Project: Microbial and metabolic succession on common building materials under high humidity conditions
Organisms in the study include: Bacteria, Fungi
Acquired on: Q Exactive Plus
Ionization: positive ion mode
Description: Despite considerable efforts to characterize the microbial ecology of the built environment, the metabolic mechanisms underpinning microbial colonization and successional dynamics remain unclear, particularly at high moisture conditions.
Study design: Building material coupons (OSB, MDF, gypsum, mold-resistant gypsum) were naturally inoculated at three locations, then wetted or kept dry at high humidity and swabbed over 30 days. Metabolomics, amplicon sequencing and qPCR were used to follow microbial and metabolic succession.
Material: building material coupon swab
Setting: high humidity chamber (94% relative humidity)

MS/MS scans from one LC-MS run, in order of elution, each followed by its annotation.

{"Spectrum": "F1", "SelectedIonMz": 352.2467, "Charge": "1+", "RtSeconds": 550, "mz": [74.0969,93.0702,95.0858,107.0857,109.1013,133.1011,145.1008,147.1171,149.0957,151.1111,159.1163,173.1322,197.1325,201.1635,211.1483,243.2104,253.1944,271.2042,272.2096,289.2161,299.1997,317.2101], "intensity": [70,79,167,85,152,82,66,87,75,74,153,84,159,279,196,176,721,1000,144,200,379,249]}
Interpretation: Assigned ions: 299.1997 C20H27O2+, 271.2042 C19H27O+, 253.1944 C19H25+. Ion C20H34NO4+, likely [M+NH4]+ of C20H30O4; structure open. (p = 0.96).
Chance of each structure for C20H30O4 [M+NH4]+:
CC12CCC3(C1)C(=O)CC1C(C)(C(=O)O)CCCC1(C)C3C(O)C2: 6%
CC12CCOC1C1C(=O)CC3C(C)(C(=O)O)CCCC3(C)C1CC2: 5%
none of these: 89%

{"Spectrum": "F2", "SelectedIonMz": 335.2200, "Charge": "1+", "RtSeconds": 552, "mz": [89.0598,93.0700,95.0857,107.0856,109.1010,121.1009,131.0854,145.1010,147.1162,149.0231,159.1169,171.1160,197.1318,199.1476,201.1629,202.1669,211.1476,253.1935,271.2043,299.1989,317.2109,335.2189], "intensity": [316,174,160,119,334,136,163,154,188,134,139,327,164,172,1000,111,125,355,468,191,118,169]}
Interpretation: Peaks explained: 299.1989 C20H27O2+, 271.2043 C19H27O+, 253.1935 C19H25+, 201.1629 C15H21+, 171.1160 C13H15+, 109.1010 C8H13+. Ion C20H31O4+, likely [M+H]+ of C20H30O4; structure open. (p = 0.91).
Chance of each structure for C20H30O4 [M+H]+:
CC(C)C1(O)C=C2C(=O)CC3C(C)(C(=O)O)CCCC3(C)C2CC1: 8%
CC1(C(=O)O)CCCC2(C)C3CC4OC(C)(C)C4(O)C=C3CCC12: 4%
none of these: 88%

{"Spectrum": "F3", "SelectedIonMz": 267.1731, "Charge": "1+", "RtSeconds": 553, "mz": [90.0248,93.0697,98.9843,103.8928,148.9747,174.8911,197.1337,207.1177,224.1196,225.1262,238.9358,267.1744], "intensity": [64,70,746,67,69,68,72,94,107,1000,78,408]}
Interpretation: Composition C19H23O+; not identified further. Possibly formed in the source. (p = 0.97)

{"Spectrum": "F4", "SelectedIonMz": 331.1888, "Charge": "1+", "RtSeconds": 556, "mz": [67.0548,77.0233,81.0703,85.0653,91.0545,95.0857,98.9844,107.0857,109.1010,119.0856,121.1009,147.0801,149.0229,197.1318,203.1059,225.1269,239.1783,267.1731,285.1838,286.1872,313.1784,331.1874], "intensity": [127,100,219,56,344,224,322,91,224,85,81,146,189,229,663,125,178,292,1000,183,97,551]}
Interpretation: No annotation.

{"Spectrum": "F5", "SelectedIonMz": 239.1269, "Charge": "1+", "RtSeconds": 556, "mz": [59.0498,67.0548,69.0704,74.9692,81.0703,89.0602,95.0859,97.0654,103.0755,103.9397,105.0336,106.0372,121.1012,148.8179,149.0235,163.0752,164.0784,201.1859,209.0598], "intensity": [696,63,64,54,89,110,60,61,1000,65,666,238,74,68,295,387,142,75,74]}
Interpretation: Peaks explained: 103.0755 C5H11O2+, 59.0498 C3H7O+. Ion C13H19O4+, likely [M+H]+ of C13H18O4; structure open. (p = 0.93).
Chance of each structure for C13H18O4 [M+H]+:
2-[2-(2-methoxyethoxy)ethoxy]-1-phenylethanone, COCCOCCOCC(=O)c1ccccc1: 14%
1-(2-hydroxypropoxy)propan-2-yl benzoate, CC(O)COCC(C)OC(=O)c1ccccc1: 9%
none of these: 77%

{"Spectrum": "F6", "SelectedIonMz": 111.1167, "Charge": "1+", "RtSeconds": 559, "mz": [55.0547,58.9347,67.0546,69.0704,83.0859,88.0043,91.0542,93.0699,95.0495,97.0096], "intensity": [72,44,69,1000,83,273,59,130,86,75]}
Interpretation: Composition C8H15+; not identified further. (p = 1.00)

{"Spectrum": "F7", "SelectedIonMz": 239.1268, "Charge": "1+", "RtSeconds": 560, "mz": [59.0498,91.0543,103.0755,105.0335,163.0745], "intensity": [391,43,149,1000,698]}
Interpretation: Main product ions: 163.0745 C10H11O2+, 105.0335 C7H5O+, 103.0755 C5H11O2+, 91.0543 C7H7+, 59.0498 C3H7O+. Ion C13H19O4+, likely [M+H]+ of C13H18O4; structure open. (p = 0.98).
Chance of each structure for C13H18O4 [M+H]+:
2-[2-(2-methoxyethoxy)ethoxy]-1-phenylethanone, COCCOCCOCC(=O)c1ccccc1: 14%
1-(2-hydroxypropoxy)propan-2-yl benzoate, CC(O)COCC(C)OC(=O)c1ccccc1: 9%
none of these: 77%

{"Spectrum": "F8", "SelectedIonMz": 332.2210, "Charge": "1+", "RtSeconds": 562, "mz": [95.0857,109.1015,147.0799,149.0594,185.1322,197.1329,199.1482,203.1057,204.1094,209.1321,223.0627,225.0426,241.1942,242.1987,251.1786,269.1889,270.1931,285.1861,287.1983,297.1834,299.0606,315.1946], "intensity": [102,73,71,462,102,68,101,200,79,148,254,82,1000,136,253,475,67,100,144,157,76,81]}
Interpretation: Assigned ions: 269.1889 C19H25O+, 251.1786 C19H23+, 241.1942 C18H25+, 149.0594 C9H9O2+. Ion C20H30NO3+, likely [M+NH4]+ of C20H26O3; structure open. Likely class: Prenol lipids. (p = 0.98).
Chance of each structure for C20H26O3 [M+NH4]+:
CC(C)c1ccc2c(c1)C(=O)C(O)C1C(C)(C=O)CCCC21C: 8%
CC(C)c1ccc2c(c1)C(=O)CC1C(C)(OC=O)CCCC21C: 6%
CC(C)c1ccc2c(c1)C(=O)CC1C(C)(C(=O)O)CCCC21C: 5%
none of these: 81%

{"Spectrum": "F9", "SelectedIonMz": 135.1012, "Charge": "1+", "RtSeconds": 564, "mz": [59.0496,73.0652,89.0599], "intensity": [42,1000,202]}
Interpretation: Assigned ions: 89.0599 C4H9O2+, 73.0652 C4H9O+, 59.0496 C3H7O+. Composition C6H15O3+; not identified further. Likely class: Organooxygen compounds. (p = 1.00)

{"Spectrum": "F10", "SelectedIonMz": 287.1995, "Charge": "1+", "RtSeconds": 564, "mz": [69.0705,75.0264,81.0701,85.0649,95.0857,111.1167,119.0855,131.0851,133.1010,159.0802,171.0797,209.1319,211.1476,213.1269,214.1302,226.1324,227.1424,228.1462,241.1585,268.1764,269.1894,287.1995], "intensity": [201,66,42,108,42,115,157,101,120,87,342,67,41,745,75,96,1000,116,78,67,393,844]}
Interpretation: Assigned ions: 269.1894 C19H25O+, 227.1424 C16H19O+, 213.1269 C15H17O+, 171.0797 C12H11O+, 119.0855 C9H11+, 69.0705 C5H9+. Composition C19H27O2+; not identified further. (p = 1.00)

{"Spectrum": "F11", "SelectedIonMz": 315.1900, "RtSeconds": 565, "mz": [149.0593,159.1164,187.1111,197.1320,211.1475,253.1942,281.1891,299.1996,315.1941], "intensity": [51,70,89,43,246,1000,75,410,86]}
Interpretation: No confident match or formula.

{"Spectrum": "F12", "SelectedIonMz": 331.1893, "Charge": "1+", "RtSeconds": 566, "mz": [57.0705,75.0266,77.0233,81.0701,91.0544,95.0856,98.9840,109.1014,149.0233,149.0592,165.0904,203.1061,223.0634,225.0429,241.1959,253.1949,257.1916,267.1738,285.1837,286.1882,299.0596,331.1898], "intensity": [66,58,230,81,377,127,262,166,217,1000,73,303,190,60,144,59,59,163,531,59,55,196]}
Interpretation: Fragments: 285.1837 C19H25O2+, 149.0592 C9H9O2+, 91.0544 C7H7+. Ion C20H27O4+, likely [M+H]+ of C20H26O4; structure open. (p = 0.75)

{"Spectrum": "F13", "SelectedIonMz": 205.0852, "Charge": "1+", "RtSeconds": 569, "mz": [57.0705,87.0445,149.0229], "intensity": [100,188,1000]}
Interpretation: Assigned ions: 149.0229 C8H5O3+, 87.0445 C4H7O2+. Composition C12H13O3+; not identified further. (p = 1.00)

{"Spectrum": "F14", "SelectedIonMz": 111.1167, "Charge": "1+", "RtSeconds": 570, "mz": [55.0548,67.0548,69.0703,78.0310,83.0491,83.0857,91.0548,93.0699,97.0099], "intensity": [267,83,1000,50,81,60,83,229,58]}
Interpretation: Fragment formulas: 83.0857 C6H11+, 69.0703 C5H9+, 67.0548 C5H7+, 55.0548 C4H7+. Composition C8H15+; not identified further. (p = 1.00)

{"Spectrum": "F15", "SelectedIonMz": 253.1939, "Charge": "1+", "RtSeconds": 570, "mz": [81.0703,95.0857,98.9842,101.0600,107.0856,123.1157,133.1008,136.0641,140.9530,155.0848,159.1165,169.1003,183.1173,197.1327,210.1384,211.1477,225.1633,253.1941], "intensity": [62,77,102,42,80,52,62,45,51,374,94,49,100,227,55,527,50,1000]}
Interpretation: Fragments: 211.1477 C16H19+, 197.1327 C15H17+, 183.1173 C14H15+, 159.1165 C12H15+, 155.0848 C12H11+, 107.0856 C8H11+. Composition C19H25+; not identified further. (p = 1.00)

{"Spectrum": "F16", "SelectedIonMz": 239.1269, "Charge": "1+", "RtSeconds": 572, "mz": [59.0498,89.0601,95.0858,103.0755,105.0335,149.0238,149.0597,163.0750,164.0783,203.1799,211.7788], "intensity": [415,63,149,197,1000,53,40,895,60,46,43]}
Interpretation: Assigned ions: 163.0750 C10H11O2+, 105.0335 C7H5O+. Ion C13H19O4+, likely [M+H]+ of C13H18O4; structure open. (p = 0.98).
Chance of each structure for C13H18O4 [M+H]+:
2-[2-(2-methoxyethoxy)ethoxy]-1-phenylethanone, COCCOCCOCC(=O)c1ccccc1: 14%
1-(2-hydroxypropoxy)propan-2-yl benzoate, CC(O)COCC(C)OC(=O)c1ccccc1: 9%
none of these: 77%

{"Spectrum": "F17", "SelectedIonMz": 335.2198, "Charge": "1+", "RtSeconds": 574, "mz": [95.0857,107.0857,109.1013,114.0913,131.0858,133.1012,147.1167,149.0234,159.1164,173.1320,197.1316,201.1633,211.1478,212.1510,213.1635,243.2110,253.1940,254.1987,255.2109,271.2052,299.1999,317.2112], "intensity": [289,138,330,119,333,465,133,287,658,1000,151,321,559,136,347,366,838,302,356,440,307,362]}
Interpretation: Fragment formulas: 253.1940 C19H25+, 173.1320 C13H17+, 159.1164 C12H15+. Ion C20H31O4+, likely [M+H]+ of C20H30O4; structure open. (p = 0.97)

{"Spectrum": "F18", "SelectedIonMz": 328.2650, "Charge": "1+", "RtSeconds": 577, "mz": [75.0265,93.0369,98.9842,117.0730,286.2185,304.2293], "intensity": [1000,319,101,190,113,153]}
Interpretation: Peaks explained: 93.0369 C3H9OS+, 75.0265 C3H7S+. Best formula C19H37NOS as [M+H]+; not identified further.

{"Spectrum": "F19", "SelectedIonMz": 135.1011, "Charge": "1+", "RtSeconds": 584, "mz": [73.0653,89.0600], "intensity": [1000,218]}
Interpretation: Assigned ions: 89.0600 C4H9O2+, 73.0653 C4H9O+. Composition C6H15O3+; not identified further. Likely class: Organooxygen compounds. (p = 1.00)

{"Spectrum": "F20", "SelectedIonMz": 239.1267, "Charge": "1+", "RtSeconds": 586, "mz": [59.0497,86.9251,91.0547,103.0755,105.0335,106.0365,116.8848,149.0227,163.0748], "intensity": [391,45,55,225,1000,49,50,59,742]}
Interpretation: Fragments: 163.0748 C10H11O2+, 105.0335 C7H5O+, 103.0755 C5H11O2+, 59.0497 C3H7O+. Ion C13H19O4+, likely [M+H]+ of C13H18O4; structure open. (p = 0.99).
Chance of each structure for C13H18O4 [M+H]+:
2-[2-(2-methoxyethoxy)ethoxy]-1-phenylethanone, COCCOCCOCC(=O)c1ccccc1: 14%
1-(2-hydroxypropoxy)propan-2-yl benzoate, CC(O)COCC(C)OC(=O)c1ccccc1: 9%
none of these: 77%

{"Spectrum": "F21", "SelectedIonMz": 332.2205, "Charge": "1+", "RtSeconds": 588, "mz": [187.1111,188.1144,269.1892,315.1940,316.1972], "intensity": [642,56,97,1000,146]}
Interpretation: Peaks explained: 315.1940 C20H27O3+, 269.1892 C19H25O+, 187.1111 C13H15O+. Composition C20H30NO3+; not identified further. (p = 0.98)

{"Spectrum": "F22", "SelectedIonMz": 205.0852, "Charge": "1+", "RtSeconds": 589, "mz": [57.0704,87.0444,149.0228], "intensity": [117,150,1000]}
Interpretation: Fragment formulas: 149.0228 C8H5O3+, 87.0444 C4H7O2+, 57.0704 C4H9+. Composition C12H13O3+; not identified further. (p = 1.00)

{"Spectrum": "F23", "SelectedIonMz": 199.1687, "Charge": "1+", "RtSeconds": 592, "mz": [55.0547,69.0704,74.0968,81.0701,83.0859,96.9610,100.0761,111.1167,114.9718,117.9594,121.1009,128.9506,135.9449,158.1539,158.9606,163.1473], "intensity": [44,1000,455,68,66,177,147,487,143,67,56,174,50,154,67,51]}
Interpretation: Main product ions: 111.1167 C8H15+, 69.0704 C5H9+. Ion C12H23O2+, likely [M+H]+ of C12H22O2; structure open. (p = 0.93)

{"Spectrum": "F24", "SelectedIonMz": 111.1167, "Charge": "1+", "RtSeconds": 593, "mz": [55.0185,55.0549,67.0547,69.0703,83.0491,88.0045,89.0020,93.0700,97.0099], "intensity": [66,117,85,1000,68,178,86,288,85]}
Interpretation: Fragments: 69.0703 C5H9+, 67.0547 C5H7+, 55.0549 C4H7+. Composition C8H15+; not identified further. Possibly formed in the source. (p = 1.00)

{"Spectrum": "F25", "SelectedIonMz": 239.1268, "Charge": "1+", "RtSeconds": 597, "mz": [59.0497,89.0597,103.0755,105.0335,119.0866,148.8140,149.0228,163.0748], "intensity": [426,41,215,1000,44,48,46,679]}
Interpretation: Fragment formulas: 163.0748 C10H11O2+, 105.0335 C7H5O+, 103.0755 C5H11O2+, 89.0597 C4H9O2+, 59.0497 C3H7O+. Ion C13H19O4+, likely [M+H]+ of C13H18O4; structure open. (p = 0.99).
Chance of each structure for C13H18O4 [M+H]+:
2-[2-(2-methoxyethoxy)ethoxy]-1-phenylethanone, COCCOCCOCC(=O)c1ccccc1: 14%
1-(2-hydroxypropoxy)propan-2-yl benzoate, CC(O)COCC(C)OC(=O)c1ccccc1: 9%
none of these: 77%
